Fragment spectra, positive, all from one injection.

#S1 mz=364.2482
High (over 30%): 95.086 [C7H11+] 91.054 [C7H7+] 93.070 [C7H9+] 175.112 [C12H15O+] 79.054 [C6H7+] 131.086 [C10H11+] 81.070 [C6H9+] 105.070 [C8H9+] 117.070 [C9H9+] 161.096 [C11H13O+] 144.102 119.086 [C9H11+] 133.101 107.086 [C8H11+] 157.101 [C12H13+] 241.216 [C15H29O2+] 107.049 [C7H7O+] 121.065 [C8H9O+] 129.070 [C10H9+] 135.081 [C9H11O+] 145.101 [C11H13+] 135.117 [C10H15+]
Best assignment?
The ion is C21H34NO4+. Retention time: 10.5 min.

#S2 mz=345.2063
High (over 30%): 345.205 [C21H29O4+ precursor] 81.070 [C6H9+] 91.054 [C7H7+] 119.086 [C9H11+] 105.070 [C8H9+] 313.179 93.070 [C7H9+] 131.086 [C10H11+] 133.101 95.086 [C7H11+] 149.096 [C10H13O+] 313.218 171.117 [C13H15+] 145.101 [C11H13+] 143.086 [C11H11+] 107.086 [C8H11+] 109.065 [C7H9O+] 117.070 [C9H9+] 129.070 [C10H9+] 79.055 [C6H7+] 135.081 [C9H11O+] 101.060
Identity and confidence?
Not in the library, but it fragments like 9-hydroxy-1,4a-dimethyl-7-propan-2-yl-2,3,4,9,10,10a-hexahydrophenanthrene-1-carboxylic acid (CC(C)c1ccc2c(c1)C(O)CC1C(C)(C(=O)O)CCCC21C) offset by +27.9949 = +CO. That gives C21H28O4 ([M+H]+). The link is tentative. Retention time: 10.4 min.

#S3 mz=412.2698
High (over 30%): 99.044 [C5H7O2+] 101.060 [C5H9O2+] 91.054 [C7H7+] 81.070 [C6H9+] 105.070 [C8H9+] 131.086 [C10H11+] 133.101 131.071 [C6H11O3+] 129.070 [C10H9+] 129.055 [C6H9O3+] 145.101 [C11H13+] 93.070 [C7H9+] 119.086 [C9H11+] 171.117 [C13H15+] 143.086 [C11H11+] 117.070 [C9H9+] 79.055 [C6H7+] 95.086 [C7H11+] 107.086 [C8H11+] 121.101 [C9H13+] 133.065 [C9H9O+] 147.117 [C11H15+]
What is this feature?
The ion is C22H38NO6+. Retention time: 9.6 min.

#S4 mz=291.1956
High (over 30%): 135.081 [C9H11O+] 291.196 [C18H27O3+ precursor] | Mid (5 to 30%): 149.096 [C10H13O+] 137.096 [C9H13O+] 95.086 [C7H11+] 93.070 [C7H9+] 163.112 [C11H15O+] 259.170 95.049 [C6H7O+] 119.086 [C9H11+] 123.081 [C8H11O+] 81.070 [C6H9+] 109.101 [C8H13+] | Low (up to 5%): 171.117 [C13H15+] 161.096 [C11H13O+] 91.054 [C7H7+] 107.086 [C8H11+] 105.070 [C8H9+] 241.159 79.055 [C6H7+] 175.112 [C12H15O+] 157.102
What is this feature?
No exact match. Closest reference: FA 18:3;O ([M+H-H2O]+ 277.2162), shifted by +13.9793 (+O -H2). That gives C18H27O3+. Treat the relationship as a lead only. Retention time: 10.6 min.

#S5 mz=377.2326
High (over 30%): 119.086 [C9H11+] 91.054 [C7H7+] 105.070 [C8H9+] 161.133 [C12H17+] 95.086 [C7H11+] 81.070 [C6H9+] 79.055 [C6H7+] 133.101 377.230 [C22H33O5+ precursor] 101.060 [C5H9O2+] 189.128 [C13H17O+] 93.070 [C7H9+] 107.086 [C8H11+] | Mid (5 to 30%): 145.101 [C11H13+] 117.070 [C9H9+] 129.070 [C10H9+] 131.086 [C10H11+] 147.117 [C11H15+] 97.065 [C6H9O+] 133.065 [C9H9O+] 129.055 [C6H9O3+] 111.081 [C7H11O+]
Annotation?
Likely formula C22H32O5 ([M+H]+, ion C22H33O5+). Retention time: 10.4 min.

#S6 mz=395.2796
High (over 30%): 89.060 195.123 [C8H19O5+] 196.126 133.086 95.086 [C7H11+] | Mid (5 to 30%): 109.101 [C8H13+] 149.096 [C10H13O+] 93.070 [C7H9+] 81.070 [C6H9+] 87.081 [C5H11O+] 134.089 123.080 [C8H11O+] 107.086 [C8H11+] 90.063 133.102 378.330 105.070 [C8H9+] 121.101 [C9H13+] 173.096 [C12H13O+] 337.238 [C20H33O4+ (loss of C3H6O)] 85.101 [C6H13+] 91.054 [C7H7+]
Best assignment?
Likely formula C23H38O5 ([M+H]+, ion C23H39O5+). Retention time: 10.9 min.

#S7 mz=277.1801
High (over 30%): 161.096 [C11H13O+] 121.065 [C8H9O+] 147.081 [C10H11O+] 119.086 [C9H11+] 91.054 [C7H7+] 133.101 95.086 [C7H11+] 93.070 [C7H9+] 131.086 [C10H11+] 143.086 [C11H11+] 177.128 245.154 135.080 [C9H11O+] 105.070 [C8H9+] 107.086 [C8H11+] 79.054 [C6H7+] 227.143 | Mid (5 to 30%): 199.148 81.070 [C6H9+] 97.065 [C6H9O+] 157.101 [C12H13+] 117.070 [C9H9+]
Best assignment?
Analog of 4-Androsten-11beta-ol-3,17-dione (CC12CC(O)C3C(CCC4=CC(=O)CCC43C)C1CCC2=O); mass difference -26.0157, -C2H2. Likely C17H24O3, observed as [M+H]+. The scaffold is a hypothesis. Retention time: 10.1 min.

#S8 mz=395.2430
High (over 30%): 99.044 [C5H7O2+] 131.070 [C6H11O3+] 378.267 91.054 [C7H7+] 105.070 [C8H9+] | Mid (5 to 30%): 147.117 [C11H15+] 133.101 189.128 [C13H17O+] 137.060 [C8H9O2+] 93.070 [C7H9+] 101.060 [C5H9O2+] 119.086 [C9H11+] 81.070 [C6H9+] 131.086 [C10H11+] 145.101 [C11H13+] 107.049 [C7H7O+] 79.055 [C6H7+] 107.086 [C8H11+] 133.065 [C9H9O+] 171.117 [C13H15+] 117.070 [C9H9+] 129.070 [C10H9+]
Identity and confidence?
Likely formula C22H34O6 ([M+H]+, ion C22H35O6+). Retention time: 9.4 min.

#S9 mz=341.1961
High (over 30%): 263.165 [C16H23O3+ (loss of C2H6O3)] 207.102 [C12H15O3+] 165.091 [C10H13O2+] 309.170 [C17H25O5+ (loss of CH4O)] 267.123 [C14H19O5+ (loss of C4H10O)] 323.186 [C18H27O5+ (loss of H2O)] 235.096 225.112 [C12H17O4+] 229.192 139.075 [C8H11O2+] | Mid (5 to 30%): 239.127 291.160 [C17H23O4+ (loss of CH6O2)] 202.180 235.132 179.107 [C11H15O2+] 213.142 119.086 [C9H11+] 107.086 [C8H11+] 157.086 [C8H13O3+] 109.101 [C8H13+] 137.096 [C9H13O+] 95.086 [C7H11+]
Which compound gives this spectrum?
The ion is C18H29O6+. Retention time: 9.3 min.

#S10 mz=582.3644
High (over 30%): 104.107 [C5H14NO+] 550.337 [C30H48NO8+ (loss of CH4O)] | Mid (5 to 30%): 184.074 [C9H12O4+•] 132.102 [C6H14NO2+] 582.371 [C31H52NO9+ precursor] 86.097 [C5H12N+] 89.060 149.096 [C10H13O+] 99.044 [C5H7O2+] 95.049 [C6H7O+] 107.086 [C8H11+] 119.086 [C9H11+] | Low (up to 5%): 133.101 93.070 [C7H9+] 109.065 [C7H9O+] 81.070 [C6H9+] 121.101 [C9H13+] 109.101 79.054 123.081 145.102 95.086
Best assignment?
The ion is C31H52NO9+. Another ion of the same compound would help confirm this. Retention time: 8.8 min.

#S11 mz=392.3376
High (over 30%): 117.055 [C5H9O3+] | Mid (5 to 30%): 179.092 [C7H15O5+] 149.023 87.044 [C4H7O2+] | Low (up to 5%): 150.026 119.070 [C5H11O3+] 89.060 103.039 107.070
What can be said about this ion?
Likely formula C21H42O5 ([M+NH4]+, ion C21H46NO5+). Retention time: 11.4 min.
Chance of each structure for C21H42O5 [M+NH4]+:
- 0.17 CCCCCCCCCCCCCCOCCOCCOCC(=O)OC (in silico)
- 0.83 other

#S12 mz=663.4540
High (over 30%): 495.267 [C30H40O4P+] 439.204 [C26H32O4P+] 383.141 [C22H24O4P+] 551.330 [C34H48O4P+] | Mid (5 to 30%): 327.078 [C18H16O4P+] 607.392 [C38H56O4P+ (loss of C4H8)] 663.453 [C42H64O4P+ precursor] | Low (up to 5%): 90.014 334.965 187.774
What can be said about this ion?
The ion is C42H64O4P+. Class: Organic phosphoric acids and derivatives. Retention time: 12.3 min.

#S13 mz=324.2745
High (over 30%): 173.154 [C10H21O2+] 115.112 [C7H15O+] 307.247 [C16H35O5+ (loss of NH3)] 117.091 [C6H13O2+] | Mid (5 to 30%): 307.191 289.180 307.154 261.185 95.086 [C7H11+] 133.101 239.127 271.169 189.091 275.128 145.101 [C11H13+] 207.102 121.101 [C9H13+] 119.086 [C9H11+] 93.070 [C7H9+] 81.070 [C6H9+] 289.144 107.086 [C8H11+]
Which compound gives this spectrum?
Likely formula C16H34O5 ([M+NH4]+, ion C16H38NO5+). Class: Organooxygen compounds. Retention time: 9.0 min.
Chance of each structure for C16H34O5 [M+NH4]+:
- 0.09 CCCCOCC(C)OCC(C)OCC(C)OCC(C)O
- 0.08 3-[3-[3-(3-butoxypropoxy)propoxy]propoxy]propan-1-ol, CCCCOCCCOCCCOCCCOCCCO
- 0.83 other

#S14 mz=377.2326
High (over 30%): 119.086 [C9H11+] 91.054 [C7H7+] 125.060 [C7H9O2+] 137.060 [C8H9O2+] 105.070 [C8H9+] 97.065 [C6H9O+] 81.070 [C6H9+] 93.070 [C7H9+] 133.101 85.065 [C5H9O+] 131.086 [C10H11+] 203.143 [C14H19O+] 95.086 [C7H11+] 79.054 [C6H7+] 143.070 [C7H11O3+] 115.075 [C6H11O2+] 179.071 [C10H11O3+] 175.148 [C13H19+] 95.049 [C6H7O+] 185.133 [C14H17+] 101.060 [C5H9O2+] 143.086 [C11H11+]
Annotation?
The ion is C22H33O5+. Retention time: 10.9 min.

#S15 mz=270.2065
High (over 30%): 270.207 [C15H28NO3+ precursor] 158.081 [C7H12NO3+] | Mid (5 to 30%): 129.055 [C6H9O3+] 127.075 [C7H11O2+] 142.159 [C9H20N+] 85.065 [C5H9O+] 98.060 [C5H8NO+] | Low (up to 5%): 126.055 [C6H8NO2+] 101.060 [C5H9O2+] 144.066 238.180 109.065 81.070
What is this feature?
The ion is C15H28NO3+. Retention time: 9.4 min.

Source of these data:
Source given for the study: Ocean Environmental Samples
Instrument: Q Exactive
Method: Q Exactive
Data set: 220420 CCEP2107Colimitation EnvMetabOrbi
Tags: Ocean
